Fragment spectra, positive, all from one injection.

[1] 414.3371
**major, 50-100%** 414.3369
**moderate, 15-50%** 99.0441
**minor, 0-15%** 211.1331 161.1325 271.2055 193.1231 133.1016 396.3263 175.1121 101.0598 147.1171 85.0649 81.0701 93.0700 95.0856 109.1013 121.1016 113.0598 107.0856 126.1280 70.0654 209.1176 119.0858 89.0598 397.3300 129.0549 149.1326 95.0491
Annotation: Ion C27H44NO2+, likely [M+H]+ of C27H43NO2; structure open. Class: Steroids and steroid derivatives. Observed at 4.2 min.
Structure candidates for C27H43NO2 [M+H]+, most likely first: Solasodine, CC1CCC2(NC1)OC1CC3C4CC=C5CC(O)CCC5(C)C4CCC3(C)C1C2C: 15%; CC1CCC2(NC1)OC1CC3C4CCC5CCC=C(O)C5(C)C4CCC3(C)C1C2C: 5%; something else: 80%
Peak formulas, by exact mass: 70.0654: C4H8N+; 81.0701: C6H9+; 85.0649: C5H9O+; 93.0700: C7H9+; 95.0491: C6H7O+; 95.0856: C7H11+; 99.0441: C5H7O2+; 101.0598: C5H9O2+; 107.0856: C8H11+; 109.1013: C8H13+; 113.0598: C6H9O2+; 119.0858: C9H11+; 121.1016: C9H13+; 126.1280: C8H16N+; 133.1016: C10H13+; 147.1171: C11H15+; 149.1326: C11H17+; 161.1325: C12H17+; 175.1121: C12H15O+; 193.1231: C12H17O2+; 271.2055: C19H27O+; 396.3263: C27H42NO+; 414.3369: C27H44NO2+ (precursor)

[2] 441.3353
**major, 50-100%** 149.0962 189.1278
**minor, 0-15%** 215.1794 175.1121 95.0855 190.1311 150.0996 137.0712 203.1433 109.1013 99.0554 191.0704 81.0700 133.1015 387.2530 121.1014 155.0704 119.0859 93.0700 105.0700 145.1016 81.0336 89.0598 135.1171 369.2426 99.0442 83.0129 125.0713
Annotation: The ion is C29H45O3+. Class: Prenol lipids. Observed at 4.3 min.
Peak formulas, by exact mass: 81.0336: C5H5O+; 81.0700: C6H9+; 83.0129: C4H3O2+; 93.0700: C7H9+; 95.0855: C7H11+; 99.0442: C5H7O2+; 105.0700: C8H9+; 109.1013: C8H13+; 119.0859: C9H11+; 121.1014: C9H13+; 133.1015: C10H13+; 135.1171: C10H15+; 145.1016: C11H13+; 149.0962: C10H13O+; 155.0704: C8H11O3+; 175.1121: C12H15O+; 189.1278: C13H17O+; 191.0704: C11H11O3+; 203.1433: C14H19O+; 215.1794: C16H23+; 369.2426: C24H33O3+

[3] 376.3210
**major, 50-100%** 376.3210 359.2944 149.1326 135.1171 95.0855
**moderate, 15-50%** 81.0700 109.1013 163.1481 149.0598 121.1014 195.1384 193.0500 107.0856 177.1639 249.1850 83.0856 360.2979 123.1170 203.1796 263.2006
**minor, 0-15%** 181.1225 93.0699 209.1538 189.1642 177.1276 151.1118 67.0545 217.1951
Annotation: Tentative composition C24H42NO2+. Observed at 4.3 min.
Peak formulas, by exact mass: 67.0545: C5H7+; 81.0700: C6H9+; 83.0856: C6H11+; 93.0699: C7H9+; 95.0855: C7H11+; 107.0856: C8H11+; 109.1013: C8H13+; 121.1014: C9H13+; 123.1170: C9H15+; 135.1171: C10H15+; 149.0598: C9H9O2+; 149.1326: C11H17+; 151.1118: C10H15O+; 163.1481: C12H19+; 177.1276: C12H17O+; 177.1639: C13H21+; 181.1225: C11H17O2+; 189.1642: C14H21+; 195.1384: C12H19O2+; 203.1796: C15H23+; 209.1538: C13H21O2+; 217.1951: C16H25+; 249.1850: C16H25O2+; 263.2006: C17H27O2+; 359.2944: C24H39O2+; 376.3210: C24H42NO2+ (precursor)

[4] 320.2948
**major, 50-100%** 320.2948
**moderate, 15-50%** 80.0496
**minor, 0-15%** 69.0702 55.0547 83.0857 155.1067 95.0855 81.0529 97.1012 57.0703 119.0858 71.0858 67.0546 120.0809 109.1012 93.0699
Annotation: Ion C21H38NO+, likely [M]+ of C21H38NO; structure open. Class: Pyridines and derivatives. Observed at 4.3 min.
Structure candidates for C21H38NO [M]+, most likely first: 16-pyridin-1-ium-1-ylhexadecan-1-ol, OCCCCCCCCCCCCCCCC[n+]1ccccc1: 16%; something else: 84%
Peak formulas, by exact mass: 55.0547: C4H7+; 69.0702: C5H9+; 80.0496: C5H6N+; 83.0857: C6H11+; 95.0855: C7H11+; 320.2948: C21H38NO+ (precursor)

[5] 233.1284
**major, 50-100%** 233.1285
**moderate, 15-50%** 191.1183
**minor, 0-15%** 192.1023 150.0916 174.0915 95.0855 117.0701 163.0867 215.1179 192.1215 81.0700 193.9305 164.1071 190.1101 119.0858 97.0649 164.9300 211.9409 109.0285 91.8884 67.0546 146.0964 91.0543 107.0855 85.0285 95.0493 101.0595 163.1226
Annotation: Ion C13H17N2O2+, likely [M+H]+ of C13H16N2O2; structure open. Observed at 4.4 min.
Peak formulas, by exact mass: 67.0546: C5H7+; 81.0700: C6H9+; 85.0285: C4H5O2+; 91.0543: C7H7+; 95.0493: C6H7O+; 95.0855: C7H11+; 97.0649: C6H9O+; 101.0595: C5H9O2+; 107.0855: C8H11+; 109.0285: C6H5O2+; 117.0701: C9H9+; 119.0858: C9H11+; 146.0964: C10H12N+; 150.0916: C9H12NO+; 163.0867: C9H11N2O+; 163.1226: C10H15N2+; 164.1071: C10H14NO+; 174.0915: C11H12NO+; 190.1101: C11H14N2O+•; 191.1183: C11H15N2O+; 192.1023: C11H14NO2+; 215.1179: C13H15N2O+; 233.1285: C13H17N2O2+ (precursor)

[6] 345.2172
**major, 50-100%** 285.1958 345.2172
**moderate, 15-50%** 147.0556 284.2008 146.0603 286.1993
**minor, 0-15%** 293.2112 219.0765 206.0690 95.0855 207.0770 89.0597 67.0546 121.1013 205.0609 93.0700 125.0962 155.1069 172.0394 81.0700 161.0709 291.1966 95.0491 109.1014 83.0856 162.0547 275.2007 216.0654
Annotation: Ion C20H29N2O3+, likely [M+H]+ of C20H28N2O3; structure open. Observed at 4.4 min.
Peak formulas, by exact mass: 67.0546: C5H7+; 81.0700: C6H9+; 83.0856: C6H11+; 93.0700: C7H9+; 95.0491: C6H7O+; 95.0855: C7H11+; 109.1014: C8H13+; 121.1013: C9H13+; 125.0962: C8H13O+; 146.0603: C9H8NO+; 147.0556: C8H7N2O+; 155.1069: C9H15O2+; 161.0709: C9H9N2O+; 162.0547: C9H8NO2+; 172.0394: C10H6NO2+; 205.0609: C10H9N2O3+; 206.0690: C10H10N2O3+•; 207.0770: C10H11N2O3+; 216.0654: C12H10NO3+; 219.0765: C11H11N2O3+; 275.2007: C18H27O2+; 284.2008: C19H26NO+; 285.1958: C18H25N2O+; 291.1966: C18H27O3+; 345.2172: C20H29N2O3+ (precursor)

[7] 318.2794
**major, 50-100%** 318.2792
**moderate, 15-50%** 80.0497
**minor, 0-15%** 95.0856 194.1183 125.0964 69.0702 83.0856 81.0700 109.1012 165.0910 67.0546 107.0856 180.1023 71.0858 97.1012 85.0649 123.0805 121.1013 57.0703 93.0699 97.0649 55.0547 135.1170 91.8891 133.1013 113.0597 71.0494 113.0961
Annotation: The ion is C21H36NO+. Observed at 4.5 min.
Structure candidates for C21H36NO [M]+, most likely first: 16-pyridin-1-ium-1-ylhexadecanal, O=CCCCCCCCCCCCCCCC[n+]1ccccc1: 6%; CC(=O)CCCCCCCCCCCCCC[n+]1ccccc1 (in silico): 5%; something else: 89%
Peak formulas, by exact mass: 55.0547: C4H7+; 57.0703: C4H9+; 67.0546: C5H7+; 69.0702: C5H9+; 71.0494: C4H7O+; 71.0858: C5H11+; 80.0497: C5H6N+; 81.0700: C6H9+; 83.0856: C6H11+; 85.0649: C5H9O+; 93.0699: C7H9+; 95.0856: C7H11+; 97.0649: C6H9O+; 97.1012: C7H13+; 107.0856: C8H11+; 109.1012: C8H13+; 113.0961: C7H13O+; 121.1013: C9H13+; 123.0805: C8H11O+; 125.0964: C8H13O+; 133.1013: C10H13+; 135.1170: C10H15+; 318.2792: C21H36NO+ (precursor)

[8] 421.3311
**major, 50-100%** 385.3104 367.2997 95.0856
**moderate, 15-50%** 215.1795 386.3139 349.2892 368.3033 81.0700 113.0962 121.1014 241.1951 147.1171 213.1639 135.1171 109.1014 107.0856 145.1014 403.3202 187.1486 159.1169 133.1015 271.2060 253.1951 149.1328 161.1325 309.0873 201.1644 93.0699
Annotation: The ion is C26H45O4+. Observed at 4.5 min.
Peak formulas, by exact mass: 81.0700: C6H9+; 93.0699: C7H9+; 95.0856: C7H11+; 107.0856: C8H11+; 109.1014: C8H13+; 113.0962: C7H13O+; 121.1014: C9H13+; 133.1015: C10H13+; 135.1171: C10H15+; 145.1014: C11H13+; 147.1171: C11H15+; 149.1328: C11H17+; 159.1169: C12H15+; 161.1325: C12H17+; 187.1486: C14H19+; 201.1644: C15H21+; 213.1639: C16H21+; 215.1795: C16H23+; 349.2892: C26H37+; 367.2997: C26H39O+; 385.3104: C26H41O2+; 403.3202: C26H43O3+

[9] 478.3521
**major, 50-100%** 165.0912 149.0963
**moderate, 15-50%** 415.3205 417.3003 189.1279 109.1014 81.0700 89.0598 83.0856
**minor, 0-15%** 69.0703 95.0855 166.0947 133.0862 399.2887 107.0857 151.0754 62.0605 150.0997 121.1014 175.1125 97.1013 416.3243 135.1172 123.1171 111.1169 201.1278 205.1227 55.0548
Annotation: The ion is C28H48NO5+. Observed at 4.7 min.
Peak formulas, by exact mass: 55.0548: C4H7+; 62.0605: C2H8NO+; 69.0703: C5H9+; 81.0700: C6H9+; 83.0856: C6H11+; 95.0855: C7H11+; 97.1013: C7H13+; 107.0857: C8H11+; 109.1014: C8H13+; 111.1169: C8H15+; 121.1014: C9H13+; 123.1171: C9H15+; 135.1172: C10H15+; 149.0963: C10H13O+; 151.0754: C9H11O2+; 165.0912: C10H13O2+; 175.1125: C12H15O+; 189.1279: C13H17O+; 201.1278: C14H17O+; 205.1227: C13H17O2+; 399.2887: C26H39O3+; 415.3205: C27H43O3+; 417.3003: C26H41O4+

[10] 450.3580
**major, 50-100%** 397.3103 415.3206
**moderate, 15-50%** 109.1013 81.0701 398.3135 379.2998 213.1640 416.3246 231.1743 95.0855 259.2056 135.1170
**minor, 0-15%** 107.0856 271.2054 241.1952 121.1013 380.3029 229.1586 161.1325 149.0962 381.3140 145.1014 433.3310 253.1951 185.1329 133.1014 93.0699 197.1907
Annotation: The ion is C27H48NO4+. Class: Steroids and steroid derivatives. Observed at 4.8 min.
Peak formulas, by exact mass: 81.0701: C6H9+; 93.0699: C7H9+; 95.0855: C7H11+; 107.0856: C8H11+; 109.1013: C8H13+; 121.1013: C9H13+; 133.1014: C10H13+; 135.1170: C10H15+; 145.1014: C11H13+; 149.0962: C10H13O+; 161.1325: C12H17+; 185.1329: C14H17+; 197.1907: C13H25O+; 213.1640: C16H21+; 229.1586: C16H21O+; 231.1743: C16H23O+; 241.1952: C18H25+; 259.2056: C18H27O+; 379.2998: C27H39O+; 397.3103: C27H41O2+; 415.3206: C27H43O3+; 433.3310: C27H45O4+

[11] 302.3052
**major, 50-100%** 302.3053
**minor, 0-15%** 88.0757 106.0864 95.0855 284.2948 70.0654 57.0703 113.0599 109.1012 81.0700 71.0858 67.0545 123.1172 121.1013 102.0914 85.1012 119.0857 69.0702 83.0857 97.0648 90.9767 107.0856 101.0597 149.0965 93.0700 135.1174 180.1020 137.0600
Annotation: The ion is C18H40NO2+. Observed at 4.8 min.
Peak formulas, by exact mass: 57.0703: C4H9+; 67.0545: C5H7+; 69.0702: C5H9+; 71.0858: C5H11+; 81.0700: C6H9+; 83.0857: C6H11+; 85.1012: C6H13+; 93.0700: C7H9+; 95.0855: C7H11+; 97.0648: C6H9O+; 101.0597: C5H9O2+; 107.0856: C8H11+; 109.1012: C8H13+; 121.1013: C9H13+; 123.1172: C9H15+; 135.1174: C10H15+; 284.2948: C18H38NO+; 302.3053: C18H40NO2+ (precursor)

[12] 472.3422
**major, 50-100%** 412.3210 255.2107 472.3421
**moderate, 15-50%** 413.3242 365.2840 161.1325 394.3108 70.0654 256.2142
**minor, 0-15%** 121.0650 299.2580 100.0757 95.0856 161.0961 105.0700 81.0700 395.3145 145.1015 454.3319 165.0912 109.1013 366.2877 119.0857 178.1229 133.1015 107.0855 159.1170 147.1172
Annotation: The ion is C29H46NO4+. Class: Steroids and steroid derivatives. Observed at 5.1 min.
Peak formulas, by exact mass: 70.0654: C4H8N+; 81.0700: C6H9+; 95.0856: C7H11+; 100.0757: C5H10NO+; 105.0700: C8H9+; 107.0855: C8H11+; 109.1013: C8H13+; 119.0857: C9H11+; 121.0650: C8H9O+; 133.1015: C10H13+; 145.1015: C11H13+; 147.1172: C11H15+; 159.1170: C12H15+; 161.0961: C11H13O+; 161.1325: C12H17+; 165.0912: C10H13O2+; 178.1229: C11H16NO+; 255.2107: C19H27+; 299.2580: C18H35O3+; 365.2840: C26H37O+; 394.3108: C27H40NO+; 412.3210: C27H42NO2+; 454.3319: C29H44NO3+; 472.3421: C29H46NO4+ (precursor)

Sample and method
Organism or sample type: Homo sapiens
Acquired on: Q Exactive
Study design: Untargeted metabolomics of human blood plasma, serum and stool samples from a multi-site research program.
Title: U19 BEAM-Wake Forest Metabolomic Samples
Tags: Serum, Plasma, Fecal
